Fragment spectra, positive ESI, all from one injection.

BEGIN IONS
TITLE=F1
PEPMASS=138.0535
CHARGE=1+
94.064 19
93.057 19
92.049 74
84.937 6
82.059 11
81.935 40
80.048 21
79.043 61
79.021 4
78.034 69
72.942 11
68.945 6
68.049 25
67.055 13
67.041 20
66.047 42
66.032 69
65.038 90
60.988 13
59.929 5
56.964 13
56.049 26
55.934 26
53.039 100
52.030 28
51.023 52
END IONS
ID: Composition C7H8NO2+; not identified further. Likely class: Pyridines and derivatives. (p = 1.00). Observed at 4 s.

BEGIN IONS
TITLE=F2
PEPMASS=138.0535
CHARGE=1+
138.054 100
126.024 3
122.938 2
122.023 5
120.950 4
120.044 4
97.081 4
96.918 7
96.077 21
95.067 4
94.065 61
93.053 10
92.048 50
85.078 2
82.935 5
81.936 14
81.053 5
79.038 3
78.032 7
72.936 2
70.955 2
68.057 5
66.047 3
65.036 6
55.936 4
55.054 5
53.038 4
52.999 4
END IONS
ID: Composition C7H8NO2+; not identified further. (p = 0.92). Observed at 6 s.

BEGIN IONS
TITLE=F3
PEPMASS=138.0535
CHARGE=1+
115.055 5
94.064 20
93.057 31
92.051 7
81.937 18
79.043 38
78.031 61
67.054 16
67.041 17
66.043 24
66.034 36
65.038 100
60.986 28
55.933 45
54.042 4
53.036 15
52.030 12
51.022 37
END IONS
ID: Composition C7H8NO2+; not identified further. Likely class: Pyridines and derivatives. (p = 1.00). Observed at 6 s.

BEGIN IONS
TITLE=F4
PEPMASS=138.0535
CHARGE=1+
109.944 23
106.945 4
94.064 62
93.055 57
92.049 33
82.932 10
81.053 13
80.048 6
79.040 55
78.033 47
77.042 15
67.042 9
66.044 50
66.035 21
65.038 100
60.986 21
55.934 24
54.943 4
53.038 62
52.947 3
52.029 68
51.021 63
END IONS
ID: Composition C7H8NO2+; not identified further. Likely class: Pyridines and derivatives. (p = 1.00). Observed at 8 s.

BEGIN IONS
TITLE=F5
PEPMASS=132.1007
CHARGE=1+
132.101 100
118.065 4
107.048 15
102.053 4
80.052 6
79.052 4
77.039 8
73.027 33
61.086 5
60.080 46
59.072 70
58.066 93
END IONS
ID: Ion C6H14NO2+, likely [M+H]+ of C6H13NO2; structure open. (p = 0.90). Observed at 9 s.
Ranked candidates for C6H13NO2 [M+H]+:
Beta-alanine betaine, C[N+](C)(C)CCC(=O)[O-] 0.56
none of these 0.44

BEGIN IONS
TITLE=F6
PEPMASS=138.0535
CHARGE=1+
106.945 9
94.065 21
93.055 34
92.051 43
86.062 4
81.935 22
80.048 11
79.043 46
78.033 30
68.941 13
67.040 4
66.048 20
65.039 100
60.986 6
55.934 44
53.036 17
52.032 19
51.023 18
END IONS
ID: Composition C7H8NO2+; not identified further. Likely class: Pyridines and derivatives. (p = 1.00). Observed at 10 s.

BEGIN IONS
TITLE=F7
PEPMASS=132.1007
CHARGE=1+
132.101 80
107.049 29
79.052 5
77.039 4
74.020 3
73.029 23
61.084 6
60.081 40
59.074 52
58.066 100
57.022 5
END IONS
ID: Ion C6H14NO2+, likely [M+H]+ of C6H13NO2; structure open. (p = 0.90). Observed at 11 s.
Ranked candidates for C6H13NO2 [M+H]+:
Beta-alanine betaine, C[N+](C)(C)CCC(=O)[O-] 0.56
none of these 0.44

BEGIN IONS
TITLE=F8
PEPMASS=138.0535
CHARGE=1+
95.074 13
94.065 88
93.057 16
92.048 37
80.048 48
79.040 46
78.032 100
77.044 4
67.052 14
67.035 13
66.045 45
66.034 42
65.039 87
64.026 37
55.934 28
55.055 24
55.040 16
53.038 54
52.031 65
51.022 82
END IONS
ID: Composition C7H8NO2+; not identified further. Likely class: Pyridines and derivatives. (p = 1.00). Observed at 12 s.

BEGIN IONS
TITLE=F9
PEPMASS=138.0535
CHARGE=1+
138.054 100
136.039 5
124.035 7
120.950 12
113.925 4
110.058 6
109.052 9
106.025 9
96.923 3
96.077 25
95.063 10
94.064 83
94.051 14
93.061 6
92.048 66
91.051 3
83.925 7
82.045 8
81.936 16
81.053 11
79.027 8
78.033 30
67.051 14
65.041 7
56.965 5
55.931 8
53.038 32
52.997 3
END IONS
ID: Composition C7H8NO2+; not identified further. (p = 1.00). Observed at 14 s.

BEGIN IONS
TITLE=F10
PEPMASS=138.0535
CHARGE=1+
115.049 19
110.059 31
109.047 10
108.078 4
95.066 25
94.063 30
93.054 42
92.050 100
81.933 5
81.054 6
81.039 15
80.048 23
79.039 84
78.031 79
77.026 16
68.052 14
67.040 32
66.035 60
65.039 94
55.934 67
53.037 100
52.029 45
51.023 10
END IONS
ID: Composition C7H8NO2+; not identified further. Likely class: Pyridines and derivatives. (p = 1.00). Observed at 14 s.

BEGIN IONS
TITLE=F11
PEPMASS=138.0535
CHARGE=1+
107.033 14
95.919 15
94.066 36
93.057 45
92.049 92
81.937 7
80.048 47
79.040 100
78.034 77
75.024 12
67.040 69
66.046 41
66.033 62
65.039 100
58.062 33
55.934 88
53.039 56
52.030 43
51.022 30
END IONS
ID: Composition C7H8NO2+; not identified further. Likely class: Pyridines and derivatives. (p = 1.00). Observed at 16 s.

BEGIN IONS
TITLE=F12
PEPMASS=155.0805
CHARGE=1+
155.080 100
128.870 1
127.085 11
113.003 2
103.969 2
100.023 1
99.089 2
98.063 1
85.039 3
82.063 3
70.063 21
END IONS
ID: [M+H]+ of C7H10N2O2: Cyclo-prolylglycine, O=C1NCC(=O)N2CCCC12, or an isomer much like it. Likely class: Carboxylic acids and derivatives. (p = 0.90). Observed at 26 s.
Ranked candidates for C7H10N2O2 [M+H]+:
Cyclo-prolylglycine, O=C1NCC(=O)N2CCCC12 0.90
none of these 0.10

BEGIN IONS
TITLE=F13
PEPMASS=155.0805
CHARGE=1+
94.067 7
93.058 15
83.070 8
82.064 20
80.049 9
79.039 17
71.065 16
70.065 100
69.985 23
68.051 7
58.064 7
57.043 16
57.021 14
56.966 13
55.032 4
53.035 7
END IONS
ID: Ion C7H11N2O2+, likely [M+H]+ of C7H10N2O2; structure open. (p = 0.91). Observed at 27 s.
Ranked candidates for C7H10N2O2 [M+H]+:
Cyclo-prolylglycine, O=C1NCC(=O)N2CCCC12 0.29
3-propan-2-ylidenepiperazine-2,5-dione, CC(C)=C1NC(=O)CNC1=O 0.06
none of these 0.65

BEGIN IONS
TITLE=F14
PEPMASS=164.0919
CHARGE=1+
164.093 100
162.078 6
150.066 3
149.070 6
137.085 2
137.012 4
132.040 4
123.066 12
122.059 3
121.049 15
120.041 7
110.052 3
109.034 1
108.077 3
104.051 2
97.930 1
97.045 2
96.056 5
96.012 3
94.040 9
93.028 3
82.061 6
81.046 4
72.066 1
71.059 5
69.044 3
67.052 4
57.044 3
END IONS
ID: [M+H]+ of C7H9N5. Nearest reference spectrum 6-dimethylaminopurine, CN(C)c1ncnc2[nH]cnc12; the fit is partial, so an isomer is as likely. Belongs to Imidazopyrimidines. Observed at 32 s.

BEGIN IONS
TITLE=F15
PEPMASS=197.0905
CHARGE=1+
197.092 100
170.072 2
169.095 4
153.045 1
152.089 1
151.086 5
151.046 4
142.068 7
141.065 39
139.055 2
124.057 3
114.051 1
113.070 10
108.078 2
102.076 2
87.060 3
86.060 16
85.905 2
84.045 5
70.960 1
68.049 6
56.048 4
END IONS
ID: Composition C9H13N2O3+; not identified further. (p = 0.99). Observed at 40 s.
Ranked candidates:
CC=C1NC(=O)C2CC(O)CN2C1=O as [M+H]+ (in silico) 0.11
O=C1NC(CCO)C(=O)N2CC(O)CC12 as [M+H-H2O]+ 0.05
none of these 0.84

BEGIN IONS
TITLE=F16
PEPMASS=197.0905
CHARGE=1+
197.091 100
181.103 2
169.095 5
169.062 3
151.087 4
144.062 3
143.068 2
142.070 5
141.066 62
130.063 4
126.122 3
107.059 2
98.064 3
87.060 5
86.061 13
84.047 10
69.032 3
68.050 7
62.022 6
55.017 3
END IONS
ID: Composition C9H13N2O3+; not identified further. (p = 0.99). Observed at 43 s.
Ranked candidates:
CC=C1NC(=O)C2CC(O)CN2C1=O as [M+H]+ (in silico) 0.11
O=C1NC(CCO)C(=O)N2CC(O)CC12 as [M+H-H2O]+ 0.05
none of these 0.84

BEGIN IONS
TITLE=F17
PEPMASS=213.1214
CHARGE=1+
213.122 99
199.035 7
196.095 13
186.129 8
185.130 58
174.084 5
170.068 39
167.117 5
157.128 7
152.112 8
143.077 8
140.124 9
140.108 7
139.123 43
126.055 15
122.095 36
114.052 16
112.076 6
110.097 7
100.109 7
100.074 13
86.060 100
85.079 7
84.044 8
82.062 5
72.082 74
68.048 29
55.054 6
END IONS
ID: Ion C10H17N2O3+, likely [M+H]+ of C10H16N2O3; structure open. (p = 0.97). Observed at 45 s.
Ranked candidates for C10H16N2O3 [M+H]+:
CC(C)C1NC(=O)C2CC(O)CN2C1=O 0.48
CC(C)C1NC(=O)C2C(O)CCN2C1=O 0.06
none of these 0.46

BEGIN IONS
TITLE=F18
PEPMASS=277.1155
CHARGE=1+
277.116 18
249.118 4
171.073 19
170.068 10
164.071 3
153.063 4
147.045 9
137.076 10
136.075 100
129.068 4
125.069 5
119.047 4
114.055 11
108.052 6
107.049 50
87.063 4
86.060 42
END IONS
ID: Composition C14H17N2O4+; not identified further. Likely class: Carboxylic acids and derivatives. (p = 0.98). Observed at 45 s.

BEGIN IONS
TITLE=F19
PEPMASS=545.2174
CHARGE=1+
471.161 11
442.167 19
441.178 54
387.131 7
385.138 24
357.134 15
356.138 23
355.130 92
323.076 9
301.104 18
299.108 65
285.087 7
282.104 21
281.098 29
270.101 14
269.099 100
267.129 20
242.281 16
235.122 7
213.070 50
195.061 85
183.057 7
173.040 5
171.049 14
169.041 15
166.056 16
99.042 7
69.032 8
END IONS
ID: Ion C23H38NaO13+, likely [M+Na]+ of C23H38O13; structure open. Likely class: Carboxylic acids and derivatives. (p = 0.95). Observed at 94 s.

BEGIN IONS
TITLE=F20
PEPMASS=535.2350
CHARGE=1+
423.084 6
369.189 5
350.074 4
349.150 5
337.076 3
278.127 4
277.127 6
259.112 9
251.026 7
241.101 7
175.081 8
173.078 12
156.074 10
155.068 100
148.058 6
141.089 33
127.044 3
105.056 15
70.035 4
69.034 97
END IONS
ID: Composition C24H39O13+; not identified further. This ion alone may not settle the call. (p = 0.92). Observed at 112 s.

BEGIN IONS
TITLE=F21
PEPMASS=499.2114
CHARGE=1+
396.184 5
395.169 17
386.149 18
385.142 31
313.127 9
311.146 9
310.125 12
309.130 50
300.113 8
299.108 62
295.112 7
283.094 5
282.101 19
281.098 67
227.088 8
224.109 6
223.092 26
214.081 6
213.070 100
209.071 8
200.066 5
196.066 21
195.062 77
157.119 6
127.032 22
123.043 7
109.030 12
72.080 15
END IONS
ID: Ion C22H36NaO11+, likely [M+Na]+ of C22H36O11; structure open. Likely class: Carboxylic acids and derivatives. (p = 0.93). Observed at 113 s.
Ranked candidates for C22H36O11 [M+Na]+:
CCOC(=O)CC(C)OC(=O)CC(C)OC(=O)CC(C)OC(=O)CC(C)OC(=O)CC(C)O (in silico) 0.20
none of these 0.80

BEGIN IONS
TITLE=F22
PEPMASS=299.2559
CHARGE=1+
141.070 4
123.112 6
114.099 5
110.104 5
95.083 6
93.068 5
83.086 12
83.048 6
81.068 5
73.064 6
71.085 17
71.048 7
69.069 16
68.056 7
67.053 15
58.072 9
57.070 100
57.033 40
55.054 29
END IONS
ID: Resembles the [M+H-H2O]+ spectrum of MG 14:0 (m/z 285.2424); the precursor differs by +CH2. Ion formula C18H35O3+. The link is tentative. Observed at 124 s.

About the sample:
Source: Antarctic bacteria
MS platform: Agilent QTOF
Medium: YEME
Treatment: untreated control
Data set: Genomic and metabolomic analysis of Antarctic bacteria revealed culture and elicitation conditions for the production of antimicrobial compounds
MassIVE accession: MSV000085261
